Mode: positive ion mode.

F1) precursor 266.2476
strong (>30%): 95.0855 [C7H11+] 81.0700 [C6H9+] 266.2479 [precursor] 231.2108 [C17H27+ (H2O + NH3 lost)] 109.1012 [C8H13+] 249.2213 [C17H29O+ (NH3 lost)] 69.0702 [C5H9+] 83.0856 [C6H11+] 67.0545 [C5H7+] 97.1011 [C7H13+] 121.1011 [C9H13+] 133.1011 [C10H13+] 57.0704 [C4H9+] 147.1167
medium (5-30%): 119.0857 [C9H11+] 135.1168 [C10H15+] 55.0547 [C4H7+] 93.0700 [C7H9+]
Composition C17H32NO+; not identified further. Observed at 346 s.

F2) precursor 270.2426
strong (>30%): 57.0704 [C4H9+] 95.0855 [C7H11+] 127.1117 [C8H15O+] 109.1012 [C8H13+] 217.1950 [C16H25+ (2 H2O + NH3 lost)] 69.0702 [C5H9+] 81.0700 [C6H9+] 97.1012 [C7H13+] 83.0856 [C6H11+] 113.0961 [C7H13O+] 235.2057 [C16H27O+ (H2O + NH3 lost)] 270.2428 [precursor] 85.1012 [C6H13+]
medium (5-30%): 67.0545 [C5H7+] 111.1168 [C8H15+] 123.1169 [C9H15+] 133.1013 [C10H13+] 121.1012 [C9H13+]
Composition C16H32NO2+; not identified further. Observed at 352 s.

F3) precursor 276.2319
strong (>30%): 259.2054 [C18H27O+ (NH3 lost)] 175.1481 [C13H19+] 276.2318 [precursor] 161.1323 [C12H17+] 241.1949 [C18H25+ (H2O + NH3 lost)] 217.1947 [C16H25+ (C2H5NO lost)] 119.0855 [C9H11+] 147.1169 [C11H15+]
medium (5-30%): 135.1167 [C10H15+] 133.1013 [C10H13+] 93.0700 [C7H9+] 121.1010 [C9H13+] 149.1328 [C11H17+] 171.1166 95.0855 [C7H11+] 105.0700 [C8H9+] 231.2103 [C17H27+ (CH3NO lost)] 81.0700 [C6H9+]
Composition C18H30NO+; not identified further. Observed at 357 s.

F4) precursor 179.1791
strong (>30%): 81.0700 [C6H9+ (C7H14 lost)] 95.0855 [C7H11+ (C6H12 lost)] 67.0546 [C5H7+] 109.1011 [C8H13+ (C5H10 lost)]
medium (5-30%): 123.1168 [C9H15+ (C4H8 lost)] 161.1322 55.0547 [C4H7+] 133.1010 79.0544 [C6H7+] 69.0701 [C5H9+] 93.0700 [C7H9+ (C6H14 lost)] 179.1793 [precursor] 119.0855
weak (<5%): 83.0858 [C6H11+ (C7H12 lost)] 97.1011 [C7H13+ (C6H10 lost)] 135.0804 137.1319 121.1009
Composition C13H23+; not identified further. Observed at 368 s.

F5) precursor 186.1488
strong (>30%): 81.0701 [C6H9+] 67.0546 [C5H7+]
medium (5-30%): 123.1171 [C9H15+ (CH5NO2 lost)] 85.0649 [C5H9O+] 133.1012 [C10H13+ (2 H2O + NH3 lost)] 151.1117 [C10H15O+ (H2O + NH3 lost)] 71.0495 [C4H7O+] 168.1385 [C10H18NO+ (H2O lost)] 55.0548 [C4H7+] 91.0542 [C7H7+ (C3H13NO2 lost)] 169.1225 [C10H17O2+ (NH3 lost)] 109.1014 [C8H13+ (C2H7NO2 lost)] 107.0857 [C8H11+ (C2H9NO2 lost)] 83.0855 [C6H11+] 186.1493 [precursor]
weak (<5%): 97.1013 113.0466 69.0702
Composition C10H20NO2+; not identified further. Observed at 374 s.

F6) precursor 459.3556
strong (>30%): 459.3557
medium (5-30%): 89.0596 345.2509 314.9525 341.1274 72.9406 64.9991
No annotation. Observed at 384 s.

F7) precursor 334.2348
strong (>30%): 334.2359 [precursor]
medium (5-30%): 95.0856 [C7H11+] 81.0701 [C6H9+] 245.2265 [C18H29+ (H4NNaO3 lost)] 263.2368 [C18H31O+ (H2NNaO2 lost)] 280.2637 109.1014 [C8H13+] 69.0703 [C5H9+] 83.0857 [C6H11+] 97.1012 [C7H13+] 123.1169 [C9H15+] 133.1013 [C10H13+] 67.0546 [C5H7+] 57.0704 [C4H9+] 121.1012 [C9H13+] 161.1327 [C12H17+] 147.1168 [C11H15+] 107.0855 [C8H11+]
Composition C18H33NNaO3+; not identified further. This ion alone may not settle the call. Observed at 392 s.

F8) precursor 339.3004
strong (>30%): 339.3004 [precursor] 297.2896 [C18H37N2O+ (C2H2O lost)]
medium (5-30%): 280.2623 95.0856 [C7H11+] 263.2368 [C18H31O+ (C2H8N2O lost)] 81.0700 [C6H9+] 109.1009 [C8H13+] 97.1013 [C7H13+] 245.2266 [C18H29+ (C2H10N2O2 lost)] 67.0545 [C5H7+] 142.9391 123.1166 [C9H15+] 69.0703 [C5H9+] 83.0856 [C6H11+] 154.1231 [C9H16NO+] 119.0863 [C9H11+] 142.1588 [C9H20N+] 121.1011 [C9H13+]
Composition C20H39N2O2+; not identified further. Observed at 401 s.

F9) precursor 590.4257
strong (>30%): 89.0598 133.0858 71.0858 [C5H11+]
medium (5-30%): 291.2324 [C19H31O2+] 85.1012 [C6H13+] 121.0647 [C8H9O+] 247.2056 [C17H27O+] 165.0913 [C10H13O2+] 57.0703 [C4H9+] 87.0441 [C4H7O2+] 177.1119 147.0801 [C10H11O+] 209.1172 [C12H17O3+] 149.0960 [C10H13O+] 335.2576
weak (<5%): 91.8648 435.8833 191.1073
C31H60NO9+; most likely C31H56O9 as [M+NH4]+. No structure assigned. Observed at 412 s.
Structure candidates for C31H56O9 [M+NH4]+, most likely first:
CCCCCCCCCc1ccc(OCCOCCOCCOCCOCCOCCOCCOCCO)cc1, p=0.42
CCCCCCC(C)(C)c1ccc(OCCOCCOCCOCCOCCOCCOCCOCCO)cc1, p=0.07
CCC(C)CCC(CC)c1ccc(OCCOCCOCCOCCOCCOCCOCCOCCO)cc1, p=0.03
not listed, p=0.48

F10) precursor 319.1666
strong (>30%): 89.0597 57.0704 [C4H9+] 71.0858 [C5H11+] 85.1012 [C6H13+] 151.0969 319.1639 [precursor]
medium (5-30%): 133.0856 224.1243 224.9167 55.0547 [C4H7+] 185.8285 255.1260 69.0702 [C5H9+] 71.8900
Composition C20H24NaO2+; not identified further. Likely class: Prenol lipids. This ion alone may not settle the call. Observed at 413 s.

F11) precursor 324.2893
strong (>30%): 81.0701 [C6H9+] 95.0855 [C7H11+] 307.2628 [C20H35O2+ (NH3 lost)] 109.1011 [C8H13+] 67.0546 [C5H7+] 57.0704 [C4H9+] 123.1168 [C9H15+] 127.1116 [C8H15O+] 147.1168 [C11H15+]
medium (5-30%): 324.2903 [precursor] 83.0856 [C6H11+] 69.0702 [C5H9+] 121.1012 [C9H13+] 135.1169 [C10H15+] 55.0547 [C4H7+] 137.1322 [C10H17+] 289.2527 [C20H33O+ (H2O + NH3 lost)] 163.1478 [C12H19+]
Composition C20H38NO2+; not identified further. Observed at 414 s.

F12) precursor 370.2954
strong (>30%): 132.0655 [C5H10NO3+] 86.0601 [C4H8NO+]
medium (5-30%): 121.0648 [C8H9O+] 227.1286 71.0858 [C5H11+] 165.0912 119.0854 89.0599 120.0888 85.1014 [C6H13+] 57.0705 [C4H9+]
weak (<5%): 370.2967 [precursor] 133.0856 95.0856 [C7H11+] 109.1015 [C8H13+] 81.0701 [C6H9+] 335.2956 68.0497 [C4H6N+]
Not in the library, but it fragments like Thr-C16:0 (CCCCCCCCCCCCCCCC(=O)NC(C(=O)O)C(C)O) offset by +12.0000 = +C. Formula C21H39NO4, [M+H]+. Treat the relationship as a lead only. Observed at 419 s.

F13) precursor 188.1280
strong (>30%): 97.1012 [C7H13+ (C2H5NO3 lost)] 125.0961 [C8H13O+ (CH5NO2 lost)] 55.0547 [C4H7+] 83.0856 [C6H11+]
medium (5-30%): 107.0854 [C8H11+ (CH7NO3 lost)] 142.1226 [C8H16NO+ (CH2O2 lost)] 69.0702 [C5H9+] 79.0544 [C6H7+] 81.0700 [C6H9+] 67.0546 [C5H7+] 69.0338 [C4H5O+] 86.0603 [C4H8NO+] 100.1120 [C6H14N+ (C3H4O3 lost)] 55.0183 [C3H3O+]
weak (<5%): 143.1060 [C8H15O2+ (CH3NO lost)] 188.1278 [precursor] 57.0703 [C4H9+] 93.0700 [C7H9+ (C2H9NO3 lost)]
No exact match. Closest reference: Azelaic acid, O=C(O)CCCCCCCC(=O)O ([M+H]+ 189.1121), shifted by -0.9840 (+HN -O). So [M+H]+ of C9H17NO3. Probably O replaced by NH (such as acid to amide); the site is not known. Observed at 429 s.

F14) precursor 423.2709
strong (>30%): 423.2711 [precursor] 303.2287 [C18H32NaO2+]
medium (5-30%): 363.2504 [C20H36NaO4+ (C2H4O2 lost)] 97.1012 [C7H13+] 83.0854 [C6H11+] 69.0700 [C5H9+]
weak (<5%): 83.0105 [C2H4NaO2+] 109.1009 [C8H13+] 341.2682 [C20H37O4+ (C2H3NaO2 lost)] 81.0699 [C6H9+] 245.2255 [C18H29+] 55.0546 [C4H7+] 95.0853 [C7H11+] 121.1011 [C9H13+] 147.1165 [C11H15+] 57.0703 [C4H9+] 111.1162 [C8H15+] 152.0644
C22H40NaO6+; most likely C22H40O6 as [M+Na]+. No structure assigned. Observed at 444 s.

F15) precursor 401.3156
strong (>30%): 401.3158 [precursor] 384.2890 [C25H38NO2+ (NH3 lost)] 328.2270 [C21H30NO2+ (C4H11N lost)]
medium (5-30%): 345.2527 [C21H33N2O2+ (C4H8 lost)] 356.2942 [C24H38NO+ (CH3NO lost)]
weak (<5%): 300.2336 326.9765 130.9272 385.7495 278.9858 259.7372 87.0444 [C4H7O2+] 57.0703 [C4H9+]
C25H41N2O2+; most likely C25H40N2O2 as [M+H]+. No structure assigned. Observed at 446 s.

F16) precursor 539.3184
strong (>30%): 479.2980 [C25H44NaO7+ (C2H4O2 lost)] 539.3199 [precursor] 498.2817
medium (5-30%): 117.0545 [C5H9O3+] 419.2780 95.0854 [C7H11+] 81.0704 [C6H9+] 337.2688 423.2730 [C24H39O6+]
weak (<5%): 474.9948 57.0340 [C3H5O+] 91.8675 363.2533 [C22H35O4+] 497.2817 67.0548 236.2235 53.0831
C27H48NaO9+; most likely C27H48O9 as [M+Na]+. No structure assigned. Likely class: Carboxylic acids and derivatives. Observed at 456 s.
Structure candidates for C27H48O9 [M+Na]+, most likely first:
CCCCCCCCCCCC(CCCC(CC(=O)OC(CO)COC(C)=O)OC(C)=O)OC(C)=O, p=0.10
CCCCCCCCCCC(O)C(O)CCC(OC(C)=O)C1CCC(C(COC(C)=O)OC(C)=O)O1, p=0.08
CCCCCCCCCCCCC(CCC(CC(=O)OC(CO)COC(C)=O)OC(C)=O)OC(C)=O (in silico), p=0.04
CCCCCCCCCCC(CCCCC(CC(=O)OC(CO)COC(C)=O)OC(C)=O)OC(C)=O (in silico), p=0.03
not listed, p=0.75

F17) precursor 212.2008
strong (>30%): 212.2008 [precursor] 177.1636 [C13H21+ (H2O + NH3 lost)] 97.1012 [C7H13+] 69.0701 [C5H9+] 83.0856 [C6H11+] 195.1740 [C13H23O+ (NH3 lost)] 95.0855 [C7H11+] 121.1010 111.1165 [C8H15+]
medium (5-30%): 55.0547 [C4H7+] 135.1165 [C10H15+ (C3H11NO lost)] 81.0699 [C6H9+] 114.0912 [C6H12NO+ (C7H14 lost)] 100.0756 [C5H10NO+] 111.0804 [C7H11O+] 57.0703 [C4H9+] 97.0649 [C6H9O+] 107.0855 [C8H11+]
Composition C13H26NO+; not identified further. Observed at 473 s.

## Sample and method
Source given for the study: environmental samples
Mass spectrometer: Q Exactive
This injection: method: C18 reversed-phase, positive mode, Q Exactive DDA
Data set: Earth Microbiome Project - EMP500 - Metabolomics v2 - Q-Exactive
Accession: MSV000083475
